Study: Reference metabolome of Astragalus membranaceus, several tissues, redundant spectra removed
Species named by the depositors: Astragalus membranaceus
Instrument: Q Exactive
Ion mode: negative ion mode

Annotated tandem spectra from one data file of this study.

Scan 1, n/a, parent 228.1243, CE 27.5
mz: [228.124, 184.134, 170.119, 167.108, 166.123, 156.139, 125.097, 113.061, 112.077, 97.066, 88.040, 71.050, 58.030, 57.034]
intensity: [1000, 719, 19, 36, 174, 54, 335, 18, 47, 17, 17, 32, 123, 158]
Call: Likely formula C11H19NO4 ([M-H]-, ion C11H18NO4-).
Peak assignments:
- 57.034 C3H5O-
- 58.030 C2H4NO-
- 71.050 C4H7O-
- 112.077 C6H10NO-
- 125.097 C8H13O-
- 156.139 C9H18NO- loss of C2O3
- 166.123 C10H16NO- loss of CH2O3
- 167.108 C10H15O2- loss of CH3NO2
- 184.134 C10H18NO2- loss of CO2
- 228.124 C11H18NO4- (precursor)

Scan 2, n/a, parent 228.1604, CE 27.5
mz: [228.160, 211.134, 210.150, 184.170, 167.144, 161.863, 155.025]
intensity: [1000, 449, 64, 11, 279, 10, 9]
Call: Likely formula C12H23NO3 ([M-H]-, ion C12H22NO3-). Class: Fatty Acyls.
Ranked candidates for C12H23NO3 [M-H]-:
- 12-amino-12-oxododecanoic acid, NC(=O)CCCCCCCCCCC(=O)O (in silico), p=12%
- something else, p=88%
Peak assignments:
- 167.144 C11H19O- loss of CH3NO2
- 210.150 C12H20NO2- loss of H2O
- 211.134 C12H19O3- loss of NH3
- 228.160 C12H22NO3- (precursor)

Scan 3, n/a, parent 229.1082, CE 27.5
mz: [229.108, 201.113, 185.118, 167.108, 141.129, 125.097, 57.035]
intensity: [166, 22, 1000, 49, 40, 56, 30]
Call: Likely formula C11H18O5 ([M-H]-, ion C11H17O5-).
Peak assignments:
- 125.097 C8H13O-
- 141.129 C9H17O- loss of C2O4
- 167.108 C10H15O2- loss of CH2O3
- 185.118 C10H17O3- loss of CO2
- 229.108 C11H17O5- (precursor)

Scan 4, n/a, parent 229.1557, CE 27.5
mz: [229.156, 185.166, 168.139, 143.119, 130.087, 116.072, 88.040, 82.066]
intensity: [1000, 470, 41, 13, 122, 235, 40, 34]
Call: Likely formula C11H22N2O3 ([M-H]-, ion C11H21N2O3-). Class: Carboxylic acids and derivatives.
Ranked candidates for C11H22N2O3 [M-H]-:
- Valylleucine, CC(C)CC(NC(=O)C(N)C(C)C)C(=O)O, p=24%
- ValylIsoleucine, CCC(C)C(NC(=O)C(N)C(C)C)C(=O)O, p=15%
- Leucylvaline, CC(C)CC(N)C(=O)NC(C(=O)O)C(C)C, p=3%
- something else, p=58%
Peak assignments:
- 82.066 C5H8N-
- 88.040 C3H6NO2-
- 116.072 C5H10NO2-
- 130.087 C6H12NO2- loss of C5H9NO
- 168.139 C10H18NO- loss of CH3NO2
- 185.166 C10H21N2O- loss of CO2
- 229.156 C11H21N2O3- (precursor)

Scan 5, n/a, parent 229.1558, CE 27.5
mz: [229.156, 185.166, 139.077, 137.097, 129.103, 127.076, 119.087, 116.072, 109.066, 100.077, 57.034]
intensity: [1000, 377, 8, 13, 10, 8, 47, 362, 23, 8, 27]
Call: Likely formula C11H22N2O3 ([M-H]-, ion C11H21N2O3-). Class: Carboxylic acids and derivatives.
Ranked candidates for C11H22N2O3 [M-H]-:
- Leucylvaline, CC(C)CC(N)C(=O)NC(C(=O)O)C(C)C, p=27%
- H-Ile-Val-OH, CCC(C)C(N)C(=O)NC(C(=O)O)C(C)C, p=12%
- something else, p=61%
Peak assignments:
- 57.034 C3H5O-
- 109.066 C7H9O-
- 116.072 C5H10NO2-
- 119.087 C9H11-
- 185.166 C10H21N2O- loss of CO2
- 229.156 C11H21N2O3- (precursor)

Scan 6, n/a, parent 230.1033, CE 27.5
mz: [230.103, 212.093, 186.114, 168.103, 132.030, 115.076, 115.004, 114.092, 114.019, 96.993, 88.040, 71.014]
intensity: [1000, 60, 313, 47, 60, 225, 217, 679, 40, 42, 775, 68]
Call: Composition C10H16NO5-; not identified further. Class: Carboxylic acids and derivatives.
Peak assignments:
- 71.014 C3H3O2-
- 88.040 C3H6NO2-
- 96.993 C4HO3-
- 114.019 C4H4NO3-
- 114.092 C6H12NO-
- 115.004 C4H3O4-
- 115.076 C6H11O2-
- 132.030 C4H6NO4- loss of C6H10O
- 168.103 C9H14NO2- loss of CH2O3
- 186.114 C9H16NO3- loss of CO2
- 212.093 C10H14NO4- loss of H2O
- 230.103 C10H16NO5- (precursor)

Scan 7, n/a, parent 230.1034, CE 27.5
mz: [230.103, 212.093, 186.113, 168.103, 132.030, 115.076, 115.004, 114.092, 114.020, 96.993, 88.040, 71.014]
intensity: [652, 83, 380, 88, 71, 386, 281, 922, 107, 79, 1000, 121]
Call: Composition C10H16NO5-; not identified further. Class: Carboxylic acids and derivatives.
Peak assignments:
- 71.014 C3H3O2-
- 88.040 C3H6NO2-
- 96.993 C4HO3-
- 114.020 C4H4NO3-
- 114.092 C6H12NO-
- 115.004 C4H3O4-
- 115.076 C6H11O2-
- 132.030 C4H6NO4- loss of C6H10O
- 168.103 C9H14NO2- loss of CH2O3
- 186.113 C9H16NO3- loss of CO2
- 212.093 C10H14NO4- loss of H2O
- 230.103 C10H16NO5- (precursor)

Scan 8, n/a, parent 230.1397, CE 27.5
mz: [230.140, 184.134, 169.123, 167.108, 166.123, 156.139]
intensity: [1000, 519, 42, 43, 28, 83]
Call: Composition C11H20NO4-; not identified further.
Peak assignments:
- 156.139 C9H18NO- loss of C2H2O3
- 166.123 C10H16NO- loss of CH2O2 + H2O
- 167.108 C10H15O2- loss of CH5NO2
- 169.123 C10H17O2- loss of CH3NO2
- 184.134 C10H18NO2- loss of CH2O2
- 230.140 C11H20NO4- (precursor)

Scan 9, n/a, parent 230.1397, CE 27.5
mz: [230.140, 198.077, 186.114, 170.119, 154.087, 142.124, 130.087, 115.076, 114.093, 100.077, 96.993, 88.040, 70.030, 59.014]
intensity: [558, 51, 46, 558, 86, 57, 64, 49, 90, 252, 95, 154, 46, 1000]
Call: Composition C11H20NO4-; not identified further.
Peak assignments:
- 59.014 C2H3O2-
- 70.030 C3H4NO-
- 88.040 C3H6NO2-
- 96.993 C4HO3-
- 100.077 C5H10NO-
- 114.093 C6H12NO-
- 115.076 C6H11O2-
- 130.087 C6H12NO2-
- 142.124 C8H16NO- loss of C3H4O3
- 154.087 C8H12NO2- loss of C3H8O2
- 170.119 C9H16NO2- loss of C2H4O2
- 186.114 C9H16NO3- loss of C2H4O
- 230.140 C11H20NO4- (precursor)

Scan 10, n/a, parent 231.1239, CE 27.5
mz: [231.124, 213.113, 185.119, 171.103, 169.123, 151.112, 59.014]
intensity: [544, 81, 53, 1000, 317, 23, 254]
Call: Composition C11H19O5-; not identified further. Class: Hydroxy acids and derivatives.
Peak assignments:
- 59.014 C2H3O2-
- 169.123 C10H17O2- loss of CH2O3
- 171.103 C9H15O3- loss of C2H4O2
- 185.119 C10H17O3- loss of CH2O2
- 213.113 C11H17O4- loss of H2O
- 231.124 C11H19O5- (precursor)

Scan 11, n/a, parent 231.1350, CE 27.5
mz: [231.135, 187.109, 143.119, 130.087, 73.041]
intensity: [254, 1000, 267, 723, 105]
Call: Likely formula C10H20N2O4 ([M-H]-, ion C10H19N2O4-). Class: Carboxylic acids and derivatives.
Ranked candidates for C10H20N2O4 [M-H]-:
- Threonylleucine, CC(C)CC(NC(=O)C(N)C(C)O)C(=O)O, p=30%
- Thr-Ile, CCC(C)C(NC(=O)C(N)C(C)O)C(=O)O, p=20%
- something else, p=50%
Peak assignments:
- 73.041 C2H5N2O-
- 130.087 C6H12NO2-
- 143.119 C7H15N2O- loss of C3H4O3
- 187.109 C8H15N2O3- loss of C2H4O
- 231.135 C10H19N2O4- (precursor)

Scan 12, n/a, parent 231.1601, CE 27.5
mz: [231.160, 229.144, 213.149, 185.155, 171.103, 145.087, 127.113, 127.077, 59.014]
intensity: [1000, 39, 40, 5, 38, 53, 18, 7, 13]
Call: Composition C12H23O4-; not identified further.
Peak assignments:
- 59.014 C2H3O2-
- 127.077 C7H11O2-
- 127.113 C8H15O-
- 145.087 C7H13O3- loss of C5H10O
- 171.103 C9H15O3- loss of C3H8O
- 185.155 C11H21O2- loss of CH2O2
- 213.149 C12H21O3- loss of H2O
- 231.160 C12H23O4- (precursor)
